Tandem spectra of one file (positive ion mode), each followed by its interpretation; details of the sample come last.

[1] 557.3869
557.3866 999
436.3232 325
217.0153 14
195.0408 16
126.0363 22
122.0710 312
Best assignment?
C32H53N4O2S+; most likely C32H53N4O2S as [M]+. No structure assigned. Retention time: 213 s.
Structure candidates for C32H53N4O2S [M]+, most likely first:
12% CCCCCCCCC=CCCCCCCCCCC(=O)OCCc1sc[n+](Cc2cnc(C)nc2N)c1C (in silico)
8% CCCCCCCCC=CCCCCCCCCCC(=O)Nc1nc(C)ncc1C[n+]1csc(CCO)c1C (in silico)
80% none of these
Peaks:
m/z 557.3866 C32H53N4O2S+ precursor
m/z 122.0710 C6H8N3+

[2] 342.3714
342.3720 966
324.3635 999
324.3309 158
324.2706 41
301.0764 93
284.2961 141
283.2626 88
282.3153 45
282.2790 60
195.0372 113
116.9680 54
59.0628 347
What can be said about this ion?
C22H48NO+; most likely C22H47NO as [M+H]+. No structure assigned. Retention time: 213 s.
Structure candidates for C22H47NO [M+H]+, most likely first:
28% 1-(nonadecylamino)propan-2-ol, CCCCCCCCCCCCCCCCCCCNCC(C)O
72% none of these
Peaks:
m/z 342.3720 C22H48NO+ precursor
m/z 324.3635 C22H46N+ (loss of H2O)
m/z 284.2961 C18H38NO+ (loss of C4H10)
m/z 282.3153 C19H40N+ (loss of C3H8O)

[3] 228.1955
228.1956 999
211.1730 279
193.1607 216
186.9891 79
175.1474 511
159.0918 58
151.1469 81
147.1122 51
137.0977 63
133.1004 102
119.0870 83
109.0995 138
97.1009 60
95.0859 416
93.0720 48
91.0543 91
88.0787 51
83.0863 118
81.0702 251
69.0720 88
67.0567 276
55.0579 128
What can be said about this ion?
Composition C13H26NO2+; not identified further. Retention time: 202 s.
Peaks:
m/z 228.1956 C13H26NO2+ precursor
m/z 175.1474 C13H19+ (loss of 2 H2O + NH3)
m/z 133.1004 C10H13+ (loss of C3H13NO2)
m/z 97.1009 C7H13+
m/z 95.0859 C7H11+
m/z 91.0543 C7H7+
m/z 83.0863 C6H11+
m/z 81.0702 C6H9+

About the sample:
Organism or sample type: Homo sapiens
Strain: HepG2
Method: positive mode QTOF
Material: cultured liver cells
Title: Metabolomics Workbench ST000665 - GNPS - Nonalcoholic fatty liver disease (NAFLD) Studies
MassIVE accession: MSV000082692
